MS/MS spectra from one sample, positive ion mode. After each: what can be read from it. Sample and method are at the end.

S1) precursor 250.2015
233.175 54 C12H25O4+ loss of NH3
232.206 7
232.170 28
232.134 5
227.078 6
226.954 12
222.186 7
209.115 2
208.944 8
203.938 14
185.928 3
157.122 100 C9H17O2+ loss of C3H11NO2
133.102 2
117.091 18 C6H13O2+
115.075 38 C6H11O2+
101.096 11 C6H13O+
99.080 52 C6H11O+
97.065 8 C6H9O+
93.070 2
87.044 3
81.070 19 C6H9+
79.054 2
Call: Ion C12H28NO4+, likely [M+NH4]+ of C12H24O4; structure open. Estimated probability 0.94. Retention 8.6 min.

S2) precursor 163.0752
163.075 30 C10H11O2+ precursor
145.102 4
140.030 6
139.982 21
135.117 4
131.049 3
121.101 6
117.055 4
116.966 12
109.101 4
107.086 6 C8H11+ loss of C2O2
105.033 100 C7H5O+ loss of C3H6O
95.049 4 C6H7O+ loss of C4H4O
93.070 4 C7H9+ loss of C3H2O2
84.960 3
81.070 3
80.945 3
Call: Ion formula C10H11O2+; adduct and structure open. Estimated probability 0.94. Retention 8.6 min.
Possible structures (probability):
3-hydroxypropyl benzoate, O=C(OCCCO)c1ccccc1 as [M+H-H2O]+ (5%)
Benzoylacetone, CC(=O)CC(=O)c1ccccc1 as [M+H]+ (5%)
Allyl benzoate, C=CCOC(=O)c1ccccc1 as [M+H]+ (4%)
other (86%)

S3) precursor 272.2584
272.258 34 C16H34NO2+ precursor
254.248 100 C16H32NO+ loss of H2O
237.148 2
222.058 2
161.133 15
157.015 3
156.012 2
143.106 4
107.086 3
100.076 16 C5H10NO+
86.060 5 C4H8NO+
81.070 3
Call: Ion C16H34NO2+, likely [M+H]+ of C16H33NO2; structure open. Estimated probability 0.78. Retention 8.6 min.
Possible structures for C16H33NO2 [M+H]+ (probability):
CCCCCCCCCCCCN1CCOC(O)C1 (in silico) (11%)
other (89%)

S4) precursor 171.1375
171.137 5 C10H19O2+ precursor
153.127 23 C10H17O+ loss of H2O
153.091 4
143.107 4
135.117 31 C10H15+ loss of 2 H2O
129.055 3
125.133 6 C9H17+ loss of CH2O2
125.096 7 C8H13O+ loss of C2H6O
115.075 2
111.117 6 C8H15+ loss of C2H4O2
111.080 4 C7H11O+ loss of C3H8O
111.044 6
109.101 100 C8H13+ loss of C2H6O2
107.086 21 C8H11+ loss of C2H8O2
101.060 9 C5H9O2+ loss of C5H10
99.044 4
97.101 3
97.065 10 C6H9O+ loss of C4H10O
95.086 10 C7H11+ loss of C3H8O2
93.070 15 C7H9+ loss of C3H10O2
89.071 11
88.953 8
83.086 16 C6H11+ loss of C4H8O2
83.049 5 C5H7O+ loss of C5H12O
81.070 8 C6H9+ loss of C4H10O2
79.054 5 C6H7+ loss of C4H12O2
Call: Ion C10H19O2+, likely [M+H]+ of C10H18O2; structure open. Estimated probability 0.97. Retention 8.6 min.

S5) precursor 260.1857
260.189 13
243.079 9
225.149 7 C13H21O3+ loss of H2O + NH3
215.164 97 C12H23O3+ loss of CH3NO
214.180 65 C12H24NO2+ loss of CH2O2
197.154 56 C12H21O2+ loss of CH5NO2
179.143 80 C12H19O+ loss of CH7NO3
161.133 100 C12H17+ loss of CH9NO4
151.148 5 C11H19+
137.133 15 C10H17+
135.116 11 C10H15+
133.101 21 C10H13+
123.080 5 C8H11O+
121.101 10 C9H13+
119.086 18 C9H11+
109.101 23 C8H13+
107.086 9 C8H11+
105.070 13 C8H9+
99.081 8 C6H11O+
97.101 7 C7H13+
97.065 19 C6H9O+
95.086 94 C7H11+
93.070 7 C7H9+
91.054 6 C7H7+
85.065 17 C5H9O+
83.086 16 C6H11+
81.070 40 C6H9+
79.054 5 C6H7+
Call: Ion formula C13H26NO4+; adduct and structure open. Estimated probability 0.99. Retention 8.6 min.

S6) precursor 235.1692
235.168 22 C15H23O2+ precursor
217.159 25 C15H21O+ loss of H2O
211.952 7
207.054 17
199.148 22 C15H19+ loss of 2 H2O
189.164 8 C14H21+ loss of CH2O2
189.044 74
177.127 7 C12H17O+ loss of C3H6O
175.148 100 C13H19+ loss of C2H4O2
175.113 10 C12H15O+ loss of C3H8O
173.133 11 C13H17+ loss of C2H6O2
171.117 18 C13H15+ loss of C2H8O2
171.033 33
161.096 7 C11H13O+ loss of C4H10O
159.117 21 C12H15+ loss of C3H8O2
157.101 40 C12H13+ loss of C3H10O2
147.117 12 C11H15+ loss of C4H8O2
143.086 9
133.101 30 C10H13+
131.086 8 C10H11+
119.086 27 C9H11+
109.101 13 C8H13+
109.065 8 C7H9O+
107.086 20 C8H11+
105.070 24 C8H9+
95.085 12 C7H11+
93.070 10 C7H9+
81.070 27 C6H9+
Call: Ion formula C15H23O2+; adduct and structure open. Estimated probability 1.00. Retention 8.7 min.

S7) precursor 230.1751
213.149 3
212.165 100 C12H22NO2+ loss of H2O
194.154 5 C12H20NO+ loss of 2 H2O
184.170 7 C11H22NO+ loss of CH2O2
177.127 3
167.143 9 C11H19O+ loss of CH5NO2
166.159 30 C11H20N+ loss of CH2O2 + H2O
159.117 4
149.132 23 C11H17+ loss of CH7NO3
121.101 4 C9H13+
114.091 2
111.080 3
109.101 2
107.085 5 C8H11+
97.065 4
95.086 3
93.070 6 C7H9+
83.086 8 C6H11+
81.070 6 C6H9+
Call: Ion C12H24NO3+, likely [M+H]+ of C12H23NO3; structure open. Class: Fatty Acyls. Estimated probability 0.98. Retention 8.7 min.
Possible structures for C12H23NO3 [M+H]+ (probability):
12-amino-12-oxododecanoic acid, NC(=O)CCCCCCCCCCC(=O)O (in silico) (21%)
other (79%)

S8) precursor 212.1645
212.164 100 C12H22NO2+ precursor
194.154 8 C12H20NO+ loss of H2O
184.170 13 C11H22NO+ loss of CO
177.127 4 C12H17O+ loss of H2O + NH3
167.143 20 C11H19O+ loss of CH3NO
166.159 86 C11H20N+ loss of CH2O2
159.117 10 C12H15+ loss of 2 H2O + NH3
149.132 63 C11H17+ loss of CH5NO2
135.117 4 C10H15+ loss of C2H7NO2
128.107 4 C7H14NO+ loss of C5H8O
125.133 4 C9H17+ loss of C3H5NO2
124.112 4 C8H14N+ loss of C4H8O2
121.101 15 C9H13+ loss of C3H9NO2
114.091 8 C6H12NO+ loss of C6H10O
111.080 12 C7H11O+
110.096 4 C7H12N+
109.101 8 C8H13+
107.085 20 C8H11+
100.076 8 C5H10NO+
97.101 5 C7H13+
97.065 12 C6H9O+
96.081 4 C6H10N+
95.086 12 C7H11+
93.070 26 C7H9+
86.060 5 C4H8NO+
83.086 34 C6H11+
81.070 27 C6H9+
79.054 6 C6H7+
Call: Ion formula C12H22NO2+; adduct and structure open. Estimated probability 1.00. Retention 8.7 min.

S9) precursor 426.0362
426.036 10 C15H16N5O4S3+ precursor
329.026 44 C10H11N5O4S2+•
311.014 3
275.059 3
263.048 2
247.053 7 C12H11N2O2S+
183.092 6
156.081 9 C11H10N+
156.011 100 C6H6NO2S+
140.016 2
116.028 7 C3H6N3S+
108.044 20 C6H6NO+
93.057 2
92.049 5 C6H6N+
Call: Ion C15H16N5O4S3+, likely [M+H]+ of C15H15N5O4S3; structure open. Class: Benzene and substituted derivatives. Estimated probability 1.00. Retention 8.7 min.
Possible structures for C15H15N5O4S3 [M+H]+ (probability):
Cc1nnc(NS(=O)(=O)c2ccc(NS(=O)(=O)c3ccc(N)cc3)cc2)s1 (in silico) (22%)
other (78%)

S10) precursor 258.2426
258.243 28 C15H32NO2+ precursor
240.268 16
223.133 3
211.990 5
205.123 3
198.222 100 C13H28N+ loss of C2H4O2
193.979 8
188.974 12
177.127 2
170.964 11
152.952 2
113.060 3
111.117 2
97.101 4
83.086 5 C6H11+
Call: Ion C15H32NO2+, likely [M+H]+ of C15H31NO2; structure open. Estimated probability 0.97. Retention 8.7 min.

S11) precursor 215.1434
215.144 35 C15H19O+ precursor
197.133 15 C15H17+ loss of H2O
179.143 12
173.133 22 C13H17+ loss of C2H2O
173.096 7 C12H13O+ loss of C3H6
172.075 4
171.117 9 C13H15+ loss of C2H4O
161.132 13 C12H17+ loss of C3H2O
159.081 11 C11H11O+ loss of C4H8
157.101 8 C12H13+ loss of C3H6O
145.101 4 C11H13+ loss of C4H6O
137.132 6
133.101 5 C10H13+ loss of C5H6O
129.127 20
123.117 5 C9H15+ loss of C6H4O
123.080 5 C8H11O+ loss of C7H8
121.101 7 C9H13+ loss of C6H6O
119.085 6 C9H11+ loss of C6H8O
111.117 100 C8H15+
109.101 14 C8H13+
107.086 5 C8H11+
105.070 6 C8H9+
99.081 9 C6H11O+
95.086 15 C7H11+
87.044 10
85.065 7 C5H9O+
83.086 10 C6H11+
81.070 10 C6H9+
Call: Ion formula C15H19O+; adduct and structure open. Estimated probability 1.00. Retention 8.7 min.

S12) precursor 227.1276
227.128 5 C12H19O4+ precursor
209.154 11
209.117 100 C12H17O3+ loss of H2O
191.143 5
191.107 9 C12H15O2+ loss of 2 H2O
181.122 43 C11H17O2+ loss of CH2O2
173.133 5
167.107 9 C10H15O2+ loss of C2H4O2
163.148 5
163.112 12 C11H15O+ loss of CH2O2 + H2O
153.128 10 C10H17O+ loss of C2H2O3
151.112 5 C10H15O+ loss of C2H4O3
149.096 14 C10H13O+ loss of C2H6O3
145.101 8 C11H13+ loss of CH6O4
139.112 5 C9H15O+ loss of C3H4O3
135.117 7 C10H15+ loss of C2H4O4
131.085 12 C10H11+ loss of C2H8O4
125.060 12 C7H9O2+
123.080 5 C8H11O+
121.101 14 C9H13+
121.065 9 C8H9O+
114.091 5
109.101 10 C8H13+
107.086 14 C8H11+
95.086 9 C7H11+
93.070 11 C7H9+
81.070 8 C6H9+
79.054 6 C6H7+
Call: Ion C12H19O4+, likely [M+H]+ of C12H18O4; structure open. Estimated probability 0.96. Retention 8.8 min.

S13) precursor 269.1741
233.154 49 C15H21O2+ loss of 2 H2O
221.154 7 C14H21O2+ loss of CH4O2
215.143 18 C15H19O+ loss of 3 H2O
197.132 17 C15H17+ loss of H8O4
193.122 16 C12H17O2+ loss of C3H8O2
191.107 10 C12H15O2+ loss of C3H10O2
187.148 10 C14H19+ loss of CH6O4
181.122 6 C11H17O2+ loss of C4H8O2
177.091 23
175.112 11 C12H15O+ loss of C3H10O3
173.133 100 C13H17+ loss of C2H8O4
173.097 6 C12H13O+ loss of C3H12O3
171.117 14 C13H15+ loss of C2H10O4
163.112 6 C11H15O+
159.080 11
157.101 7 C12H13+
147.117 9 C11H15+
145.101 10 C11H13+
135.080 7 C9H11O+
133.101 32 C10H13+
131.085 13 C10H11+
121.101 9 C9H13+
119.086 18 C9H11+
107.085 7 C8H11+
105.070 8 C8H9+
95.086 13 C7H11+
93.070 6 C7H9+
81.070 6 C6H9+
Call: Ion C15H25O4+, likely [M+H]+ of C15H24O4; structure open. Estimated probability 0.95. Retention 8.8 min.

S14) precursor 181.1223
181.122 6 C11H17O2+ precursor
163.148 4
163.112 6 C11H15O+ loss of H2O
163.075 4
153.127 2
146.059 2
145.101 5 C11H13+ loss of 2 H2O
140.068 2
139.112 5 C9H15O+ loss of C2H2O
137.054 3
135.117 11 C10H15+ loss of CH2O2
135.080 4 C9H11O+ loss of C2H6O
123.080 16 C8H11O+ loss of C3H6O
121.101 19 C9H13+ loss of C2H4O2
119.086 2
116.972 2
111.080 5 C7H11O+ loss of C4H6O
109.101 9 C8H13+ loss of C3H4O2
107.086 15 C8H11+ loss of C3H6O2
105.070 4 C8H9+ loss of C3H8O2
97.101 4 C7H13+ loss of C4H4O2
97.065 3
95.086 100 C7H11+ loss of C4H6O2
93.070 13 C7H9+ loss of C4H8O2
85.029 16 C4H5O2+ loss of C7H12
83.086 3
81.070 11 C6H9+
79.054 5 C6H7+
Call: Ion formula C11H17O2+; adduct and structure open. Estimated probability 1.00. Co-elutes with S12, which gives this ion as a fragment: possibly formed in the source. Retention 8.8 min.

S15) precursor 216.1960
216.196 11 C12H26NO2+ precursor
199.169 4 C12H23O2+ loss of NH3
198.185 23 C12H24NO+ loss of H2O
181.159 51 C12H21O+ loss of H2O + NH3
163.148 100 C12H19+ loss of 2 H2O + NH3
139.148 4 C10H19+ loss of C2H7NO2
139.112 7 C9H15O+ loss of C3H11NO
135.117 10 C10H15+ loss of C2H11NO2
125.096 14
123.117 9 C9H15+ loss of C3H11NO2
121.101 27 C9H13+ loss of C3H13NO2
115.076 4
114.091 7 C6H12NO+
112.120 7
111.117 7 C8H15+
111.080 18 C7H11O+
109.101 11 C8H13+
107.086 32 C8H11+
100.076 7 C5H10NO+
97.101 38 C7H13+
97.065 18 C6H9O+
95.086 22 C7H11+
93.070 15 C7H9+
85.065 6 C5H9O+
83.086 48 C6H11+
83.049 4
81.070 31 C6H9+
79.054 5 C6H7+
Call: Ion formula C12H26NO2+; adduct and structure open. Estimated probability 1.00. Retention 8.8 min.

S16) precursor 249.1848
249.185 100 C16H25O2+ precursor
231.174 49 C16H23O+ loss of H2O
231.139 13
213.163 12 C16H21+ loss of 2 H2O
207.174 43 C14H23O+ loss of C2H2O
191.143 17 C13H19O+ loss of C3H6O
189.164 52 C14H21+ loss of C2H4O2
189.128 21 C13H17O+ loss of C3H8O
187.148 38 C14H19+ loss of C2H6O2
179.107 14 C11H15O2+ loss of C5H10
175.148 15 C13H19+ loss of C3H6O2
173.133 47 C13H17+ loss of C3H8O2
171.117 17 C13H15+ loss of C3H10O2
167.107 27 C10H15O2+ loss of C6H10
161.096 21 C11H13O+ loss of C5H12O
149.096 16 C10H13O+
147.117 26 C11H15+
145.101 19 C11H13+
137.096 17 C9H13O+
135.080 16 C9H11O+
133.101 28 C10H13+
121.101 16 C9H13+
119.086 53 C9H11+
111.080 17 C7H11O+
109.101 17 C8H13+
107.085 15 C8H11+
95.085 17 C7H11+
83.086 19 C6H11+
Call: Ion formula C16H25O2+; adduct and structure open. Estimated probability 1.00. Retention 8.9 min.

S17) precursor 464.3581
464.355 27 C24H50NO7+ precursor
449.230 5
446.348 7 C24H48NO6+ loss of H2O
434.205 19
428.337 8 C24H46NO5+ loss of 2 H2O
410.328 3
407.188 5
392.170 4
344.316 7 C20H42NO3+
326.306 9 C20H40NO2+
308.295 3
302.305 100 C18H40NO2+
290.136 3
284.294 86 C18H38NO+
280.153 3
266.284 10 C18H36N+
254.284 10 C17H36N+
225.134 7 C9H21O6+
224.130 4
109.101 5 C8H13+
102.055 4
97.101 3
97.029 4 C5H5O2+
95.086 9 C7H11+
91.039 3
85.029 7 C4H5O2+
83.086 4
81.070 7 C6H9+
Call: Ion formula C24H50NO7+; adduct and structure open. Estimated probability 1.00. Retention 8.9 min.

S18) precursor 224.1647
224.165 100 C13H22NO2+ precursor
207.138 28 C13H19O2+ loss of NH3
200.972 17
189.127 10 C13H17O+ loss of H2O + NH3
179.143 15 C12H19O+ loss of CH3NO
177.957 15
165.127 10 C11H17O+ loss of C2H5NO
161.132 22 C12H17+ loss of CH5NO2
159.969 7
156.983 8
155.975 26
151.075 11 C9H11O2+ loss of C4H11N
147.117 40 C11H15+ loss of C2H7NO2
141.958 8
135.117 8 C10H15+ loss of C3H7NO2
133.101 9 C10H13+ loss of C3H9NO2
123.117 33 C9H15+
123.080 7 C8H11O+
121.101 13 C9H13+
119.086 30 C9H11+
113.964 9
109.101 7 C8H13+
109.065 7 C7H9O+
107.085 12 C8H11+
105.070 21 C8H9+
95.086 27 C7H11+
93.070 13 C7H9+
81.070 13 C6H9+
Call: Best ion formula, uncertain: C13H22NO2+. Estimated probability 0.79. Retention 8.9 min.

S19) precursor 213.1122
213.111 19 C11H17O4+ precursor
195.138 24
195.101 17 C11H15O3+ loss of H2O
177.127 21
177.091 9 C11H13O2+ loss of 2 H2O
167.107 41 C10H15O2+ loss of CH2O2
159.117 13
153.091 11 C9H13O2+ loss of C2H4O2
151.112 31 C10H15O+ loss of CH2O3
149.132 13
149.096 42 C10H13O+ loss of CH2O2 + H2O
137.096 8 C9H13O+ loss of C2H4O3
135.117 25 C10H15+ loss of CH2O4
133.101 11 C10H13+ loss of CH4O4
125.060 6 C7H9O2+ loss of C4H8O2
123.080 41 C8H11O+ loss of C3H6O3
121.101 25 C9H13+ loss of C2H4O4
119.085 10 C9H11+ loss of C2H6O4
111.080 9 C7H11O+
109.101 37 C8H13+
109.065 9 C7H9O+
107.086 100 C8H11+
99.044 10 C5H7O2+
97.065 9 C6H9O+
95.086 12 C7H11+
93.070 17 C7H9+
88.076 10
81.070 17 C6H9+
Call: Ion formula C11H17O4+; adduct and structure open. Estimated probability 1.00. Retention 8.9 min.

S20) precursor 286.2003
286.202 11 C15H28NO4+ precursor
268.300 7
268.263 23
268.191 4 C15H26NO3+ loss of H2O
263.117 3
251.164 6 C15H23O3+ loss of H2O + NH3
233.153 8 C15H21O2+ loss of 2 H2O + NH3
198.221 4
173.132 4
157.015 4
155.107 78 C9H15O2+
137.096 23 C9H13O+
132.102 35 C6H14NO2+
119.086 11 C9H11+
114.091 100 C6H12NO+
113.060 4 C6H9O2+
109.101 16 C8H13+
107.085 5 C8H11+
101.060 2
99.044 6 C5H7O2+
95.086 35 C7H11+
93.070 8 C7H9+
85.028 5 C4H5O2+
81.070 5 C6H9+
Call: Ion formula C15H28NO4+; adduct and structure open. Estimated probability 1.00. Retention 8.9 min.
